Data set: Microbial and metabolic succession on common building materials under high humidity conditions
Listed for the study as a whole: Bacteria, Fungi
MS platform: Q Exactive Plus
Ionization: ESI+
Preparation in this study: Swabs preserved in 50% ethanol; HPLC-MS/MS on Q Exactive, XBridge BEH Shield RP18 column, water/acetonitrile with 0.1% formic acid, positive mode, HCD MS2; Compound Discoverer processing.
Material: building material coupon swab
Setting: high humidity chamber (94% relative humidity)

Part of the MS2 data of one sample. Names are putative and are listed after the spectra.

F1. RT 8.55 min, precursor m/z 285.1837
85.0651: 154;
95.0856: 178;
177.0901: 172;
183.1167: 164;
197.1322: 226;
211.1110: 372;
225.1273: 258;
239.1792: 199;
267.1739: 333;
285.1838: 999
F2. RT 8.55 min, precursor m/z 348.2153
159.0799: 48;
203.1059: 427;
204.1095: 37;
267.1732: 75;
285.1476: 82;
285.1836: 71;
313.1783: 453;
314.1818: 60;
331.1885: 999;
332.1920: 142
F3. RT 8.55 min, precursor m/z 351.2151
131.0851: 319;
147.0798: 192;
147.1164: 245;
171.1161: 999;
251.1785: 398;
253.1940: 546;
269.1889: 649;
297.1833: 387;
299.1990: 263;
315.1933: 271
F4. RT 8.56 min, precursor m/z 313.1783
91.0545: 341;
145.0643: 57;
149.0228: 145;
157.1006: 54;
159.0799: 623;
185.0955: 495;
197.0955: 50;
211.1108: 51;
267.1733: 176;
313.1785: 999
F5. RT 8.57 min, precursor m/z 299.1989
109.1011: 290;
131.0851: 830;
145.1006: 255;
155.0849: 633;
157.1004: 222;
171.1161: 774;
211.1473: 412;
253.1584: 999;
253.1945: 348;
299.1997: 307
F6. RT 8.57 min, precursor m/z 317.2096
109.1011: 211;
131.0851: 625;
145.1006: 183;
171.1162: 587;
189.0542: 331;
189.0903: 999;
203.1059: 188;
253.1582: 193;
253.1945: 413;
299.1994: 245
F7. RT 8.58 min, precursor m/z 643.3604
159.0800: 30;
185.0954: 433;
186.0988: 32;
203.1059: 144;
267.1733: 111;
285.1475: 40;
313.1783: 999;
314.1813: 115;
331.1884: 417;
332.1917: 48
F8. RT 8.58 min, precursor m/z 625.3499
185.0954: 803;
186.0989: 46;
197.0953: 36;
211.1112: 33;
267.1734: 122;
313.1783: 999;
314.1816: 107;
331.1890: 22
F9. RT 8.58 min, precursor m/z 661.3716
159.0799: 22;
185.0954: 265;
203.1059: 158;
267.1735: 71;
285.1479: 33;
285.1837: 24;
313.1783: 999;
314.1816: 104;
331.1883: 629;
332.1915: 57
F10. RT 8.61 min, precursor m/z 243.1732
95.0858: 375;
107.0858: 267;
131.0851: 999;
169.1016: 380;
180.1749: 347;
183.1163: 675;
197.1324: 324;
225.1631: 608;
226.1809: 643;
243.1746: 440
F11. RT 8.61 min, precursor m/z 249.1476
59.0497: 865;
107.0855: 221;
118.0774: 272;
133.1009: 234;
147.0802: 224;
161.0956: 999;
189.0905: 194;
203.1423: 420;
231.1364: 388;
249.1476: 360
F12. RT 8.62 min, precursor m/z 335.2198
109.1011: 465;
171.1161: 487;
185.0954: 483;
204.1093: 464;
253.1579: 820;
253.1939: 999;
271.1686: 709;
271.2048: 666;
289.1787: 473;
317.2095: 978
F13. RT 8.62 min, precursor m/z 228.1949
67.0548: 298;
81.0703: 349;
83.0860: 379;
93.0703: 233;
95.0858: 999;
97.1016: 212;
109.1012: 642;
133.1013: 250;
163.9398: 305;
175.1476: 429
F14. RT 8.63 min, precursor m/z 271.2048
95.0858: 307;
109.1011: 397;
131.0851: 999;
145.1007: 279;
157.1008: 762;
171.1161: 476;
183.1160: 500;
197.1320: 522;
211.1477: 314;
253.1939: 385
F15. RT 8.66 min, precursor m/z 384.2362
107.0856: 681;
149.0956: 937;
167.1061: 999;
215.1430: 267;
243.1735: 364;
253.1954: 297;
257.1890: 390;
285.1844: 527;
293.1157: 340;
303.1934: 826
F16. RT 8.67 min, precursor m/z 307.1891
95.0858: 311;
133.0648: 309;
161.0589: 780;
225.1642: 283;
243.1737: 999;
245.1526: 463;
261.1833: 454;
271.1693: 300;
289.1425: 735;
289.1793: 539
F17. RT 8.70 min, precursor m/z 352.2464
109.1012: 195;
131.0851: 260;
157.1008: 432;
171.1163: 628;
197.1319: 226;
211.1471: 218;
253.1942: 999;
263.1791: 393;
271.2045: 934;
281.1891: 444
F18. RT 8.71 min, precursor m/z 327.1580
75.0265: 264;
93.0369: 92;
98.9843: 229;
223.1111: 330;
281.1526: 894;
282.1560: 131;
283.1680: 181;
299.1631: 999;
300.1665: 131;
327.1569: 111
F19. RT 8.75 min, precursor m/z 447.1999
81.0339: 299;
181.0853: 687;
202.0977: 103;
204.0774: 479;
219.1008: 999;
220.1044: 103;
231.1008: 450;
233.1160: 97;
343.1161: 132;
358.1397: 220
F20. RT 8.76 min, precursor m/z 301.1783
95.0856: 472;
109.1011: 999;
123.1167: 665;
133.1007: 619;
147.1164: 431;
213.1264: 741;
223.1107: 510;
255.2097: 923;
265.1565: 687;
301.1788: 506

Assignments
F1 (285.1837): Ion formula C19H25O2+; adduct and structure open.
Peaks: 85.0651 = C5H9O+; 95.0856 = C7H11+; 177.0901 = C11H13O2+; 183.1167 = C14H15+; 197.1322 = C15H17+ (C4H8O2 lost); 211.1110 = C15H15O+ (C4H10O lost); 225.1273 = C16H17O+ (C3H8O lost); 239.1792 = C18H23+ (CH2O2 lost); 267.1739 = C19H23O+ (H2O lost); 285.1838 = precursor
F2 (348.2153): Likely formula C20H26O4 ([M+NH4]+, ion C20H30NO4+). Likely class: Prenol lipids.
Peaks: 159.0799 = C11H11O+; 203.1059 = C13H15O2+; 267.1732 = C19H23O+ (CH7NO3 lost); 285.1476 = C18H21O3+ (C2H9NO lost); 285.1836 = C19H25O2+ (CH5NO2 lost); 313.1783 = C20H25O3+ (H2O + NH3 lost); 331.1885 = C20H27O4+ (NH3 lost)
Ranked candidates for C20H26O4 [M+NH4]+: 0.17 15-Hydroxy-7-oxodehydroabietic acid, CC(C)(O)c1ccc2c(c1)C(=O)CC1C(C)(C(=O)O)CCCC21C; 0.83 other
F3 (351.2151): Likely formula C20H30O5 ([M+H]+, ion C20H31O5+).
Peaks: 131.0851 = C10H11+; 147.0798 = C10H11O+; 147.1164 = C11H15+; 171.1161 = C13H15+; 251.1785 = C19H23+; 253.1940 = C19H25+ (CH6O5 lost); 269.1889 = C19H25O+ (CH6O4 lost); 297.1833 = C20H25O2+ (3 H2O lost); 315.1933 = C20H27O3+ (2 H2O lost)
F4 (313.1783): Ion formula C20H25O3+; adduct and structure open.
Peaks: 91.0545 = C7H7+; 145.0643 = C10H9O+; 149.0228 = C8H5O3+; 157.1006 = C12H13+; 159.0799 = C11H11O+; 185.0955 = C13H13O+; 197.0955 = C14H13O+; 211.1108 = C15H15O+; 267.1733 = C19H23O+ (CH2O2 lost); 313.1785 = precursor
F5 (299.1989): Ion formula C20H27O2+; adduct and structure open.
Peaks: 109.1011 = C8H13+; 131.0851 = C10H11+; 145.1006 = C11H13+; 155.0849 = C12H11+; 157.1004 = C12H13+; 171.1161 = C13H15+; 211.1473 = C16H19+ (C4H8O2 lost); 253.1584 = C18H21O+ (C2H6O lost); 253.1945 = C19H25+ (CH2O2 lost); 299.1997 = precursor
F6 (317.2096): Ion formula C20H29O3+; adduct and structure open.
Peaks: 109.1011 = C8H13+; 131.0851 = C10H11+; 145.1006 = C11H13+; 171.1162 = C13H15+; 189.0542 = C11H9O3+; 189.0903 = C12H13O2+; 203.1059 = C13H15O2+; 253.1582 = C18H21O+ (C2H8O2 lost); 253.1945 = C19H25+ (CH2O2 + H2O lost); 299.1994 = C20H27O2+ (H2O lost)
F7 (643.3604): Ion formula C40H51O7+; adduct and structure open. This ion alone may not settle the call.
Peaks: 185.0954 = C13H13O+; 203.1059 = C13H15O2+; 267.1733 = C19H23O+; 313.1783 = C20H25O3+; 331.1884 = C20H27O4+
F8 (625.3499): Ion formula C40H49O6+; adduct and structure open.
Peaks: 185.0954 = C13H13O+; 267.1734 = C19H23O+; 313.1783 = C20H25O3+
F9 (661.3716): Ion formula C40H53O8+; adduct and structure open.
Peaks: 185.0954 = C13H13O+; 203.1059 = C13H15O2+; 267.1735 = C19H23O+; 313.1783 = C20H25O3+; 331.1883 = C20H27O4+
F10 (243.1732): Ion formula C17H23O+; adduct and structure open.
Peaks: 95.0858 = C7H11+; 107.0858 = C8H11+; 131.0851 = C10H11+; 169.1016 = C13H13+ (C4H10O lost); 183.1163 = C14H15+ (C3H8O lost); 197.1324 = C15H17+ (C2H6O lost); 225.1631 = C17H21+ (H2O lost); 243.1746 = precursor
F11 (249.1476): Ion formula C15H21O3+; adduct and structure open.
Peaks: 59.0497 = C3H7O+; 107.0855 = C8H11+; 118.0774 = C9H10+•; 133.1009 = C10H13+; 147.0802 = C10H11O+; 161.0956 = C11H13O+ (C4H8O2 lost); 189.0905 = C12H13O2+ (C3H8O lost); 203.1423 = C14H19O+ (CH2O2 lost); 231.1364 = C15H19O2+ (H2O lost); 249.1476 = precursor
F12 (335.2198): Ion formula C20H31O4+; adduct and structure open.
Peaks: 109.1011 = C8H13+; 171.1161 = C13H15+; 253.1579 = C18H21O+ (C2H10O3 lost); 253.1939 = C19H25+ (CH6O4 lost); 271.1686 = C18H23O2+ (C2H8O2 lost); 271.2048 = C19H27O+ (CH2O2 + H2O lost); 289.1787 = C18H25O3+ (C2H6O lost); 317.2095 = C20H29O3+ (H2O lost)
F13 (228.1949): Ion formula C13H26NO2+; adduct and structure open. Likely class: Fatty Acyls.
Peaks: 67.0548 = C5H7+; 81.0703 = C6H9+; 83.0860 = C6H11+; 93.0703 = C7H9+; 95.0858 = C7H11+; 97.1016 = C7H13+; 109.1012 = C8H13+; 133.1013 = C10H13+ (C3H13NO2 lost); 175.1476 = C13H19+ (2 H2O + NH3 lost)
F14 (271.2048): Ion formula C19H27O+; adduct and structure open. Likely class: Prenol lipids.
Peaks: 95.0858 = C7H11+; 109.1011 = C8H13+; 131.0851 = C10H11+; 145.1007 = C11H13+; 157.1008 = C12H13+; 171.1161 = C13H15+; 183.1160 = C14H15+ (C5H12O lost); 197.1320 = C15H17+ (C4H10O lost); 211.1477 = C16H19+ (C3H8O lost); 253.1939 = C19H25+ (H2O lost)
F15 (384.2362): Likely formula C20H30O6 ([M+NH4]+, ion C20H34NO6+). Likely class: Prenol lipids.
Peaks: 107.0856 = C8H11+; 149.0956 = C10H13O+; 167.1061 = C10H15O2+; 243.1735 = C17H23O+; 253.1954 = C19H25+; 257.1890 = C18H25O+; 285.1844 = C19H25O2+ (CH9NO4 lost); 303.1934 = C19H27O3+ (CH7NO3 lost)
F16 (307.1891): Ion formula C18H27O4+; adduct and structure open.
Peaks: 95.0858 = C7H11+; 133.0648 = C9H9O+; 161.0589 = C10H9O2+; 225.1642 = C17H21+ (CH6O4 lost); 243.1737 = C17H23O+ (CH2O2 + H2O lost); 245.1526 = C16H21O2+ (C2H6O2 lost); 261.1833 = C17H25O2+ (CH2O2 lost); 271.1693 = C18H23O2+ (2 H2O lost); 289.1793 = C18H25O3+ (H2O lost)
F17 (352.2464): Likely formula C20H30O4 ([M+NH4]+, ion C20H34NO4+). Likely class: Prenol lipids.
Peaks: 109.1012 = C8H13+; 131.0851 = C10H11+; 157.1008 = C12H13+; 171.1163 = C13H15+; 253.1942 = C19H25+ (CH9NO4 lost); 263.1791 = C20H23+ (H11NO4 lost); 271.2045 = C19H27O+ (CH7NO3 lost); 281.1891 = C20H25O+ (H9NO3 lost)
F18 (327.1580): Ion formula C20H23O4+; adduct and structure open.
Peaks: 223.1111 = C16H15O+; 281.1526 = C19H21O2+ (CH2O2 lost); 283.1680 = C19H23O2+ (CO2 lost); 299.1631 = C19H23O3+ (CO lost); 327.1569 = precursor
F19 (447.1999): C24H30O8, seen as [M+H]+. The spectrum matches epiyangambin, COc1cc(C2OCC3C(c4cc(OC)c(OC)c(OC)c4)OCC23)cc(OC)c1OC (MSI level 2). Regioisomers cannot be ruled out by MS2. Class: Lignans, neolignans and related compounds > Furanoid lignans.
Peaks: 81.0339 = C5H5O+; 181.0853 = C10H13O3+; 202.0977 = C13H14O2+•; 204.0774 = C12H12O3+•; 219.1008 = C13H15O3+; 231.1008 = C14H15O3+; 233.1160 = C14H17O3+; 343.1161 = C19H19O6+; 358.1397 = C20H22O6+•
F20 (301.1783): Ion formula C19H25O3+; adduct and structure open.
Peaks: 95.0856 = C7H11+; 109.1011 = C8H13+; 123.1167 = C9H15+; 133.1007 = C10H13+; 147.1164 = C11H15+; 213.1264 = C15H17O+ (C4H8O2 lost); 223.1107 = C16H15O+ (C3H10O2 lost); 301.1788 = precursor
